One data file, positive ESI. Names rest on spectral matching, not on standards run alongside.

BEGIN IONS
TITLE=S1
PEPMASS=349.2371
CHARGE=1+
95.086 6 C7H11+
143.085 6 C11H11+
151.075 15 C9H11O2+
157.101 7 C12H13+
161.132 6 C12H17+
187.111 23 C13H15O+
199.112 6
213.126 11
253.159 6 C18H21O+ loss of C3H12O3
253.193 9
295.205 25 C21H27O+ loss of 3 H2O
313.217 25 C21H29O2+ loss of 2 H2O
331.227 28 C21H31O3+ loss of H2O
349.237 100 precursor
END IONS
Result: Ion C21H33O4+, likely [M+H]+ of C21H32O4; structure open. (p = 0.80). tR 250 s.
Chance of each structure for C21H32O4 [M+H]+: CC(=O)C1(O)CCC2C3CCC4CC(O)CCC4(C)C3C(=O)CC21C (0.17) | 3b,15b,17a-Trihydroxy-pregnenone, CC(=O)C1(O)CC(O)C2C3CC=C4CC(O)CCC4(C)C3CCC21C (0.08) | CC(=O)C1CCC2C3C(=O)CC4CC(O)CCC4(C)C3C(O)CC12C (0.07) | CC(=O)C1C(O)CC2C3CCC4CC(O)CCC4(C)C3CC(=O)C21C (0.06) | none of these (0.62)

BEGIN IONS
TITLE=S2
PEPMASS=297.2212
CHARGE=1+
83.086 15 C6H11+
85.065 68 C5H9O+
143.085 16 C11H11+
157.101 13 C12H13+
159.117 14 C12H15+
171.117 17 C13H15+
187.112 12 C13H15O+
197.132 21 C15H17+
211.148 14 C16H19+ loss of C5H10O
215.143 39 C15H19O+ loss of C6H10
223.148 59 C17H19+ loss of C4H10O
229.159 27 C16H21O+ loss of C5H8
279.210 31 C21H27+ loss of H2O
297.221 100 precursor
END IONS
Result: Ion formula C21H29O+; adduct and structure open. (p = 0.99). tR 261 s.

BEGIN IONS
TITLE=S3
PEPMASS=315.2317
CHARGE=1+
85.065 36 C5H9O+
121.101 12 C9H13+
145.101 15 C11H13+
159.117 12 C12H15+
171.117 22 C13H15+
189.127 20 C13H17O+
197.132 18 C15H17+
215.143 43 C15H19O+
223.148 38
229.159 16 C16H21O+ loss of C5H10O
241.159 11 C17H21O+ loss of C4H10O
279.211 34 C21H27+ loss of 2 H2O
297.221 100 C21H29O+ loss of H2O
315.232 73 precursor
END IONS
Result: Ion formula C21H31O2+; adduct and structure open. Likely class: Steroids and steroid derivatives. (p = 1.00). tR 261 s.

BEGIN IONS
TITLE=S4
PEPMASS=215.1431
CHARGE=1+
54.053 5
84.960 13
85.065 100 C5H9O+
155.085 9 C12H11+ loss of C3H8O
157.101 28 C12H13+ loss of C3H6O
158.927 5
171.116 8 C13H15+ loss of C2H4O
176.939 13
178.879 5
197.132 31 C15H17+ loss of H2O
215.144 18 precursor
END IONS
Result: Ion formula C15H19O+; adduct and structure open. (p = 0.95). tR 261 s.

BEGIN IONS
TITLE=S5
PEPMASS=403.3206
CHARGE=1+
81.070 28 C6H9+
95.086 44 C7H11+
107.085 38 C8H11+
129.091 31 C7H13O2+
135.117 41 C10H15+
145.101 32 C11H13+
147.117 29 C11H15+
159.116 39 C12H15+
213.163 26 C16H21+
253.194 44
271.205 40 C19H27O+
367.299 87 C26H39O+ loss of 2 H2O
385.310 100 C26H41O2+ loss of H2O
403.320 49 precursor
END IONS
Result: Ion formula C26H43O3+; adduct and structure open. Likely class: Steroids and steroid derivatives. (p = 1.00). tR 263 s.

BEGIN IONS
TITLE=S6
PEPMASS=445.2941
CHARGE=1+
121.065 16 C8H9O+
125.096 12 C8H13O+
131.085 17 C10H11+
153.091 11 C9H13O2+
157.101 8 C12H13+
171.117 9 C13H15+
179.106 7
195.101 100 C11H15O3+
213.164 32 C16H21+
231.174 8 C16H23O+
251.180 10 C19H23+
391.264 10 C27H35O2+ loss of 3 H2O
409.275 11
427.284 20 C27H39O4+ loss of H2O
END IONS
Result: Ion formula C27H41O5+; adduct and structure open. (p = 0.99). tR 263 s.

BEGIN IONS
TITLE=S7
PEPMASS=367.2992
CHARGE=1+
81.070 11 C6H9+
95.086 10 C7H11+
107.085 11 C8H11+
109.101 9 C8H13+
119.086 10 C9H11+
121.101 15 C9H13+
133.101 16 C10H13+
135.117 13 C10H15+
159.117 17 C12H15+
213.164 13 C16H21+
227.180 10 C17H23+
323.273 11 C24H35+ loss of C2H4O
349.289 13 C26H37+ loss of H2O
367.300 100 precursor
END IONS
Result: Ion formula C26H39O+; adduct and structure open. (p = 0.96) May be an in-source fragment of S5. tR 265 s.

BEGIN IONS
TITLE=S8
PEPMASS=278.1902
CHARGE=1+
58.066 4 C3H8N+ dimethyliminium
84.081 10 C5H10N+
91.054 36 C7H7+ benzyl/tropylium
105.070 30 C8H9+
117.070 25 C9H9+
129.070 2 C10H9+
155.085 9 C12H11+
178.078 3
179.085 3 C14H11+ loss of C6H13N
191.085 15 C15H11+ loss of C5H13N
205.101 7 C16H13+ (piece *C=C1c2ccccc2CCc2ccccc21)
218.109 8 C17H14+•
233.132 41 C18H17+ loss of C2H7N
278.190 100 precursor
END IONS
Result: Amitriptyline, C20H23N, [M+H]+, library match (level 2). SMILES CN(C)CCC=C1c2ccccc2CCc2ccccc21. Belongs to Benzenoids > Dibenzocycloheptenes. tR 266 s.

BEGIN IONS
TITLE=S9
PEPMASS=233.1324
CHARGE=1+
91.054 48 C7H7+
97.879 3
105.070 24 C8H9+
117.070 21 C9H9+
129.070 4 C10H9+
155.085 8 C12H11+ loss of C6H6
178.078 4
191.085 12 C15H11+ loss of C3H6
197.956 3
204.093 5 C16H12+•
205.101 10 C16H13+ loss of C2H4
217.883 4
218.109 9 C17H14+•
233.132 100 precursor
END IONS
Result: Ion formula C18H17+; adduct and structure open. (p = 1.00). tR 266 s.

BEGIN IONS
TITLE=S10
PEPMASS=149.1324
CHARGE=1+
50.907 3
56.938 3
57.005 3
65.019 4
67.055 13 C5H7+ loss of C6H10
69.070 11 C5H9+ loss of C6H8
79.054 12 C6H7+ loss of C5H10
81.070 28 C6H9+ loss of C5H8
93.070 57 C7H9+ loss of C4H8
107.086 46 C8H11+ loss of C3H6
121.028 14
121.040 5
121.101 30 C9H13+ loss of C2H4
149.132 100 precursor
END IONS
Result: Ion formula C11H17+; adduct and structure open. (p = 1.00). tR 267 s.

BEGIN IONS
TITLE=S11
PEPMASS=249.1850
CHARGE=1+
67.055 18 C5H7+
79.054 22 C6H7+
81.070 19 C6H9+
93.070 38 C7H9+
95.086 21 C7H11+
107.085 21 C8H11+
121.101 81 C9H13+
133.101 13 C10H13+
135.117 27 C10H15+
137.096 12 C9H13O+
149.096 10 C10H13O+
213.164 10 C16H21+ loss of 2 H2O
231.175 14 C16H23O+ loss of H2O
249.185 100 precursor
END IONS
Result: Ion formula C16H25O2+; adduct and structure open. (p = 1.00). tR 268 s.

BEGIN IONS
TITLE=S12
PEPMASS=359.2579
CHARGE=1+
107.085 25 C8H11+
119.085 18 C9H11+
145.101 14 C11H13+
147.117 19 C11H15+
159.117 15 C12H15+
161.132 22 C12H17+
171.116 25 C13H15+
173.133 17 C13H17+
185.132 17 C14H17+
213.164 16 C16H21+
233.152 19
247.170 21 C16H23O2+
341.247 100 C23H33O2+ loss of H2O
359.257 81 precursor
END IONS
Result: Ion formula C23H35O3+; adduct and structure open. Likely class: Steroids and steroid derivatives. (p = 1.00). tR 273 s.

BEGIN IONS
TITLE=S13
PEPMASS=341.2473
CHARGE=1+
119.085 10 C9H11+
121.101 10 C9H13+
124.075 14
133.100 10 C10H13+
135.117 13 C10H15+
145.101 28 C11H13+
147.117 20 C11H15+
159.117 18 C12H15+
161.132 12 C12H17+
171.117 25 C13H15+
185.132 10 C14H17+
213.163 15 C16H21+
323.236 11
341.248 100 precursor
END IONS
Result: Ion formula C23H33O2+; adduct and structure open. Likely class: Steroids and steroid derivatives. (p = 1.00) May be an in-source fragment of S12. tR 274 s.

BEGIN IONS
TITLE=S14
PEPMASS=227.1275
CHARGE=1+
55.055 14 C4H7+
67.055 17 C5H7+
79.054 11 C6H7+
81.070 7 C6H9+
83.086 9 C6H11+
90.977 27
93.070 6 C7H9+
97.101 40 C7H13+
107.086 16 C8H11+
109.101 5 C8H13+
125.096 51 C8H13O+
171.101 11 C9H15O3+ loss of C3H4O
189.112 23 C9H17O4+ loss of C3H2
227.128 100 precursor
END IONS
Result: Ion formula C12H19O4+; adduct and structure open. (p = 0.99). tR 275 s.

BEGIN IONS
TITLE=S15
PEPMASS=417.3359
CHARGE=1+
81.070 18 C6H9+
95.086 18 C7H11+
107.086 32 C8H11+
109.101 36 C8H13+
135.117 20 C10H15+
145.101 33 C11H13+
147.117 26 C11H15+
159.117 33 C12H15+
161.133 18 C12H17+
173.133 18 C13H17+
199.148 18 C15H19+
213.163 25 C16H21+
399.326 100 C27H43O2+ loss of H2O
417.336 55 precursor
END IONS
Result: Ion C27H45O3+, likely [M+H-2H2O]+ of C27H48O5; structure open. Likely class: Steroids and steroid derivatives. (p = 0.87). tR 277 s.
Chance of each structure for C27H48O5 [M+H-2H2O]+: CC(CO)CC(O)CC(C)C1CCC2C3C(O)CC4CC(O)CCC4(C)C3CC(O)C12C (0.06) | Latimerol, CC(CCCC(CO)CO)C1CCC2C3C(O)CC4CC(O)CCC4(C)C3CC(O)C12C (0.05) | 5beta-Bufol, CC(CCCC(C)(O)CO)C1CCC2C3C(O)CC4CC(O)CCC4(C)C3CC(O)C12C (0.04) | none of these (0.85)

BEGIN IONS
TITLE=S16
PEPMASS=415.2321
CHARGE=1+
55.055 24 C4H7+
67.055 8 C5H7+
69.034 8 C4H5O+
79.054 7 C6H7+
83.086 25 C6H11+
97.101 85 C7H13+
107.086 21 C8H11+
125.096 100 C8H13O+
135.080 8 C9H11O+
153.091 7 C9H13O2+
171.101 10 C9H15O3+
189.112 66 C9H17O4+
227.128 24 C12H19O4+
415.233 34 precursor
END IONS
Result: Ion formula C21H35O8+; adduct and structure open. (p = 0.94). tR 278 s.

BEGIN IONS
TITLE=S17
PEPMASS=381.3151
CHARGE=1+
81.070 13 C6H9+
95.085 11 C7H11+
107.085 14 C8H11+
109.101 21 C8H13+
121.101 11 C9H13+
133.101 11 C10H13+
145.101 18 C11H13+
147.116 11 C11H15+
159.117 16 C12H15+
173.132 10 C13H17+
199.148 11 C15H19+
213.163 10 C16H21+
363.304 10 C27H39+ loss of H2O
381.315 100 precursor
END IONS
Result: Ion formula C27H41O+; adduct and structure open. Likely class: Steroids and steroid derivatives. (p = 1.00). tR 281 s.

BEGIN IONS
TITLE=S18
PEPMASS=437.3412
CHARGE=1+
71.979 7
95.085 12 C7H11+
107.085 32 C8H11+
119.086 8 C9H11+
121.101 8 C9H13+
133.101 9 C10H13+
135.080 11 C9H11O+
135.117 8 C10H15+
149.096 7 C10H13O+
159.116 9 C12H15+
161.096 9 C11H13O+
187.148 8 C14H19+
423.979 8
437.340 100 precursor
END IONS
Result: Ion formula C30H45O2+; adduct and structure open. Likely class: Prenol lipids. (p = 0.99). tR 284 s.

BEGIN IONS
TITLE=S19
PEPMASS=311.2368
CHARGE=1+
81.070 9 C6H9+
95.086 9 C7H11+
107.085 9 C8H11+
109.101 9 C8H13+
143.085 8 C11H11+
145.101 10 C11H13+
147.117 8 C11H15+
157.101 8 C12H13+
159.116 10 C12H15+
171.117 12 C13H15+
253.195 52 C19H25+ loss of C3H6O
254.203 10 C19H26+•
293.227 23 C22H29+ loss of H2O
311.237 100 precursor
END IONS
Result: Ion formula C22H31O+; adduct and structure open. (p = 0.99). tR 290 s.

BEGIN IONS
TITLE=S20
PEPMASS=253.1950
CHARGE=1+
95.085 5 C7H11+
105.070 3 C8H9+
109.101 3 C8H13+
143.085 18 C11H11+
145.101 9 C11H13+
149.132 3 C11H17+
157.101 8 C12H13+ loss of C7H12
159.117 8 C12H15+ loss of C7H10
171.116 12 C13H15+ loss of C6H10
173.132 5 C13H17+ loss of C6H8
185.132 5 C14H17+ loss of C5H8
197.133 6 C15H17+ loss of C4H8
211.148 4 C16H19+ loss of C3H6
253.195 100 precursor
END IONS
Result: Ion formula C19H25+; adduct and structure open. (p = 1.00). tR 291 s.

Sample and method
Source given for the study: environmental samples
Mass spectrometer: Q Exactive
Study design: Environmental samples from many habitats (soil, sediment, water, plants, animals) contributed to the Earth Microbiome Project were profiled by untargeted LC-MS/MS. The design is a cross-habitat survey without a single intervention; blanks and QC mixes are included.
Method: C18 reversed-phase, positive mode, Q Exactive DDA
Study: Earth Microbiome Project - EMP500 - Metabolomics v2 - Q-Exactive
